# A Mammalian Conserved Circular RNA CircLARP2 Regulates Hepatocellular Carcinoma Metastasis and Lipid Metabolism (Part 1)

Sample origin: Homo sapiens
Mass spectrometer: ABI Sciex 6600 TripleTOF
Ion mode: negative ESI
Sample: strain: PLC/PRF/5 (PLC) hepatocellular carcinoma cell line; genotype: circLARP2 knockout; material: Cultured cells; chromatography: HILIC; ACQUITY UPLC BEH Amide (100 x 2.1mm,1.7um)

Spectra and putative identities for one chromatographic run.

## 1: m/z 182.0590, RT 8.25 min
78.958 (100) = O3P-
Annotation: Likely formula C5H14NO4P ([M-H]-, ion C5H13NO4P-). Estimated probability 0.98.
Ranked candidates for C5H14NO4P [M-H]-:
- 0.07 2-(propylamino)ethyl dihydrogen phosphate, CCCNCCOP(=O)(O)O (in silico)
- 0.06 Phosphocholine, C[N+](C)(C)CCOP(=O)([O-])O
- 0.87 other

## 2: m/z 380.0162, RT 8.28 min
78.959 (100) = O3P-
96.970 (32) = H2O4P-
125.028 (8)
158.927 (32)
176.936 (16)
180.995 (16)
260.952 (8)
282.031 (44)
Annotation: Likely formula C8H17NO12P2 ([M-H]-, ion C8H16NO12P2-). Estimated probability 0.96.
Ranked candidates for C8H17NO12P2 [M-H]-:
- 0.14 CC(=O)NC1C(O)OC(COP(=O)(O)OP(=O)(O)O)C(O)C1O (in silico)
- 0.13 CC(=O)NC1C(OP(=O)(O)OP(=O)(O)O)OC(CO)C(O)C1O
- 0.04 N-acetyl-glucosamine 1,6-bisphosphate, CC(=O)NC1C(OP(=O)(O)O)OC(COP(=O)(O)O)C(O)C1O
- 0.04 CC(=O)NC(C=O)C(OP(=O)(O)OP(=O)(O)O)C(O)C(O)CO
- 0.65 other

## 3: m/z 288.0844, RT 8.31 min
60.991 (15)
78.959 (100) = O3P-
80.959 (7)
95.964 (72)
96.969 (30)
112.039 (15)
122.986 (15) = C2H4O4P-
123.992 (15)
152.005 (7)
152.017 (7)
Annotation: Ion formula C8H19NO8P-; adduct and structure open. Another ion of the same compound would help confirm this. Estimated probability 0.92.

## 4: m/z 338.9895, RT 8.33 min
78.960 (94) = O3P-
87.046 (3)
96.969 (100) = H2O4P-
122.986 (7) = C2H4O4P-
138.981 (7) = C2H4O5P-
150.981 (10) = C3H4O5P-
158.934 (7)
176.932 (10)
222.995 (7)
241.013 (31) = C6H10O8P-
Annotation: Ion formula C6H13O12P2-; adduct and structure open. Estimated probability 1.00.

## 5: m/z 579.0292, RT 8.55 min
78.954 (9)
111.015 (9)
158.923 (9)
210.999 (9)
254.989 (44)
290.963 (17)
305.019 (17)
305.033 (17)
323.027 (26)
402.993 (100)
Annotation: C15H22N2O18P2, [M-H]-: Uridine 5'-diphosphoglucuronic acid or an isomer (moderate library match). O=C(O)C1OC(OP(=O)(O)OP(=O)(O)OCC2OC(n3ccc(=O)[nH]c3=O)C(O)C2O)C(O)C(O)C1O

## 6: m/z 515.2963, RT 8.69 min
114.021 (11) = C4H4NO3-
131.049 (6)
166.100 (3)
201.130 (3) = C14H17O-
215.150 (6) = C9H19N4O2-
382.255 (12)
400.267 (56) = C17H34N7O4-
471.301 (5) = C20H39N8O5-
497.286 (5) = C21H37N8O6-
515.291 (100) = C21H39N8O7- precursor
Annotation: Likely formula C21H40N8O7 ([M-H]-, ion C21H39N8O7-). Estimated probability 0.96.

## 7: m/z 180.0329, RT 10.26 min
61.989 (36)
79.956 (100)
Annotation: Ion formula C5H10NO4S-; adduct and structure open. Estimated probability 0.98.
